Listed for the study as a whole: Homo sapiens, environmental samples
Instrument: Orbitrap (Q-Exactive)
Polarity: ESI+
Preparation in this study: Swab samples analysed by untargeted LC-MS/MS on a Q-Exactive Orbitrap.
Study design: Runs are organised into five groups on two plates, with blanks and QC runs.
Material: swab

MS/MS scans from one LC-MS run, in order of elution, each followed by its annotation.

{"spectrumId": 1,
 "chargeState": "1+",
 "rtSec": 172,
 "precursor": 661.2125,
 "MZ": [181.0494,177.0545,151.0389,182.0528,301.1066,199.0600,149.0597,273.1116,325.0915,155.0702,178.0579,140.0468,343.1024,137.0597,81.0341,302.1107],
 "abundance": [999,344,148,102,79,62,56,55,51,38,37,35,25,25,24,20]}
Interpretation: Ion formula C32H37O15+; adduct and structure open.
Annotated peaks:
m/z 149.0597 C9H9O2+
m/z 151.0389 C8H7O3+
m/z 177.0545 C10H9O3+
m/z 181.0494 C9H9O4+
m/z 199.0600 C9H11O5+
m/z 273.1116 C16H17O4+
m/z 301.1066 C17H17O5+
m/z 325.0915 C15H17O8+

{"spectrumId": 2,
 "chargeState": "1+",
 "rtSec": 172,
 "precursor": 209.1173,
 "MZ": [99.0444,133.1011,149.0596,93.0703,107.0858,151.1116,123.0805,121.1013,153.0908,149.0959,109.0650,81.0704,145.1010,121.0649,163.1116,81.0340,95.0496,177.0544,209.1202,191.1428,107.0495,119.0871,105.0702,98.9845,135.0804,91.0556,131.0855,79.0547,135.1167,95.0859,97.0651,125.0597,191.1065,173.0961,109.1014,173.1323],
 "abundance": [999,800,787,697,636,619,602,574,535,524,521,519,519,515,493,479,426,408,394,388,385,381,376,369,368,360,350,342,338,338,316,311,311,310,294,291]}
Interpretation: Ion formula C12H17O3+; adduct and structure open.
Annotated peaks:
m/z 79.0547 C6H7+
m/z 81.0340 C5H5O+
m/z 81.0704 C6H9+
m/z 93.0703 C7H9+
m/z 95.0496 C6H7O+
m/z 95.0859 C7H11+
m/z 97.0651 C6H9O+
m/z 99.0444 C5H7O2+
m/z 105.0702 C8H9+
m/z 107.0495 C7H7O+
m/z 107.0858 C8H11+
m/z 109.0650 C7H9O+
m/z 109.1014 C8H13+
m/z 121.0649 C8H9O+ (loss of C4H8O2)
m/z 125.0597 C7H9O2+ (loss of C5H8O)
m/z 131.0855 C10H11+ (loss of C2H6O3)
m/z 133.1011 C10H13+ (loss of C2H4O3)
m/z 135.1167 C10H15+ (loss of C2H2O3)
m/z 145.1010 C11H13+ (loss of CH2O2 + H2O)
m/z 149.0596 C9H9O2+ (loss of C3H8O)
m/z 151.1116 C10H15O+ (loss of C2H2O2)
m/z 153.0908 C9H13O2+ (loss of C3H4O)
m/z 163.1116 C11H15O+ (loss of CH2O2)
m/z 173.0961 C12H13O+ (loss of 2 H2O)
m/z 191.1065 C12H15O2+ (loss of H2O)

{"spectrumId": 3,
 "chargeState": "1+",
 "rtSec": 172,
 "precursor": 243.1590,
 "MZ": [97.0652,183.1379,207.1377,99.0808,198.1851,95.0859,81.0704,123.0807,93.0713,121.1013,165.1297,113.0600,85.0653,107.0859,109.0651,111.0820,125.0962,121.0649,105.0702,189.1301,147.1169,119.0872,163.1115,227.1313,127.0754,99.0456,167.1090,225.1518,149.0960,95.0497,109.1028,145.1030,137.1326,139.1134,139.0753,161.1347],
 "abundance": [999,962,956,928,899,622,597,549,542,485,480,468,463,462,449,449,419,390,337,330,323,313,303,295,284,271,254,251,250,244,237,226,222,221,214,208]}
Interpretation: Likely formula C13H22O4 ([M+H]+, ion C13H23O4+).
Annotated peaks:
m/z 81.0704 C6H9+
m/z 85.0653 C5H9O+
m/z 95.0497 C6H7O+
m/z 95.0859 C7H11+
m/z 97.0652 C6H9O+
m/z 99.0808 C6H11O+
m/z 105.0702 C8H9+
m/z 107.0859 C8H11+
m/z 109.0651 C7H9O+
m/z 113.0600 C6H9O2+
m/z 121.0649 C8H9O+
m/z 127.0754 C7H11O2+
m/z 137.1326 C10H17+
m/z 139.0753 C8H11O2+
m/z 147.1169 C11H15+ (loss of C2H8O4)
m/z 163.1115 C11H15O+ (loss of C2H8O3)
m/z 183.1379 C11H19O2+ (loss of C2H4O2)
m/z 207.1377 C13H19O2+ (loss of 2 H2O)

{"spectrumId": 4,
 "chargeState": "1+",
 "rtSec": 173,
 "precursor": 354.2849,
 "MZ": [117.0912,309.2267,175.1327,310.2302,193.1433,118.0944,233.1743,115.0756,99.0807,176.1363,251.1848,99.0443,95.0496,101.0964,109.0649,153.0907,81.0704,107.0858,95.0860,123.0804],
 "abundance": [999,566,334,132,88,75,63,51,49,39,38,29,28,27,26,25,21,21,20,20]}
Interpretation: Likely formula C17H36O6 ([M+NH4]+, ion C17H40NO6+).
Structure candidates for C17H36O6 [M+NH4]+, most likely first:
CCOCC(C)OCC(C)OCC(C)OCC(C)OCC(C)O: 17%
CCOC(C)COC(C)COC(C)COC(C)COC(C)CO: 5%
not listed: 78%
Annotated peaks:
m/z 99.0807 C6H11O+
m/z 115.0756 C6H11O2+
m/z 117.0912 C6H13O2+
m/z 175.1327 C9H19O3+
m/z 193.1433 C9H21O4+
m/z 309.2267 C15H33O6+ (loss of C2H7N)

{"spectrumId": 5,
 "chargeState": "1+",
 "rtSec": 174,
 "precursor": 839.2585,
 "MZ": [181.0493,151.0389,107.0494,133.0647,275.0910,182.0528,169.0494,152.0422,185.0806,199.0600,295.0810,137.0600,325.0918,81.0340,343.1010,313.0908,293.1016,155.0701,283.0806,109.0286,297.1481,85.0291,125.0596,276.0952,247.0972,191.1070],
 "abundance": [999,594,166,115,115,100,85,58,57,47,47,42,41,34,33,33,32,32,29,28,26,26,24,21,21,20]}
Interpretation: Ion formula C38H47O21+; adduct and structure open. Class: Tannins.
Annotated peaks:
m/z 107.0494 C7H7O+
m/z 133.0647 C9H9O+
m/z 137.0600 C8H9O2+
m/z 151.0389 C8H7O3+
m/z 169.0494 C8H9O4+
m/z 181.0493 C9H9O4+
m/z 185.0806 C9H13O4+
m/z 199.0600 C9H11O5+
m/z 275.0910 C15H15O5+
m/z 295.0810 C14H15O7+
m/z 325.0918 C15H17O8+

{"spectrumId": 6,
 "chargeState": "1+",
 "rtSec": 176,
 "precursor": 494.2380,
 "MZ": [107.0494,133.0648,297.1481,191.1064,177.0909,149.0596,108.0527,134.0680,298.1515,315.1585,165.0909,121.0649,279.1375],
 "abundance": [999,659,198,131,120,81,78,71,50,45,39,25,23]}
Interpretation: Level 2: 1,7-bis(4-hydroxyphenyl)-5-[(2R,3R,4S,5S,6R)-3,4,5-trihydroxy-6-(hydroxymethyl)oxan-2-yl]oxyheptan-3-one | C25H32O9 | [M+NH4]+ | O=C(CCc1ccc(O)cc1)CC(CCc1ccc(O)cc1)OC1OC(CO)C(O)C(O)C1O Regioisomers cannot be ruled out by MS2. Compound class: Phenylpropanoids and polyketides > Diarylheptanoids.
Annotated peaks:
m/z 107.0494 C7H7O+
m/z 121.0649 C8H9O+
m/z 133.0648 C9H9O+
m/z 149.0596 C9H9O2+
m/z 165.0909 C10H13O2+
m/z 177.0909 C11H13O2+
m/z 191.1064 C12H15O2+
m/z 297.1481 C19H21O3+
m/z 315.1585 C19H23O4+

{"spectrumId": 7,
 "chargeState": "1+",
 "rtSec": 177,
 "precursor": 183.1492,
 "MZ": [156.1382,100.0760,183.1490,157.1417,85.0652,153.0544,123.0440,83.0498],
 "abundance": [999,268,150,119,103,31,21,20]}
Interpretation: Likely formula C10H18N2O ([M+H]+, ion C10H19N2O+).
Annotated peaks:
m/z 85.0652 C5H9O+ (loss of C5H10N2)
m/z 100.0760 C5H10NO+ (loss of C5H9N)
m/z 156.1382 C9H18NO+ (loss of HCN)
m/z 183.1490 C10H19N2O+ (precursor)

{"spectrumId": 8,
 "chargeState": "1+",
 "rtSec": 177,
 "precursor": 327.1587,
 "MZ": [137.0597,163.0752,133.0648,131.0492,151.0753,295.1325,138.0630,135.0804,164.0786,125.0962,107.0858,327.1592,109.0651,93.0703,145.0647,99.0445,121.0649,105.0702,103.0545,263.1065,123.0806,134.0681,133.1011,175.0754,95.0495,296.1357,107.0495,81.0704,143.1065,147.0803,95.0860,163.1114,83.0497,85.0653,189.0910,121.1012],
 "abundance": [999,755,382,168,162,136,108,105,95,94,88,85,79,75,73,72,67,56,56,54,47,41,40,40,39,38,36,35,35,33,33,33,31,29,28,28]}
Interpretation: Ion formula C20H23O4+; adduct and structure open.
Structure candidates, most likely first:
Secoisolariciresinol, COc1cc(CC(CO)C(CO)Cc2ccc(O)c(OC)c2)ccc1O as [M+H-2H2O]+: 30%
COc1ccc2c(c1)CC(C1COc3ccc(OC)cc3C1)CO2 as [M+H]+: 3%
not listed: 67%
Annotated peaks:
m/z 93.0703 C7H9+
m/z 99.0445 C5H7O2+
m/z 103.0545 C8H7+
m/z 105.0702 C8H9+
m/z 107.0858 C8H11+
m/z 109.0651 C7H9O+
m/z 121.0649 C8H9O+
m/z 131.0492 C9H7O+
m/z 133.0648 C9H9O+
m/z 133.1011 C10H13+
m/z 137.0597 C8H9O2+
m/z 145.0647 C10H9O+
m/z 151.0753 C9H11O2+
m/z 163.0752 C10H11O2+
m/z 263.1065 C18H15O2+ (loss of C2H8O2)
m/z 295.1325 C19H19O3+ (loss of CH4O)
m/z 327.1592 C20H23O4+ (precursor)
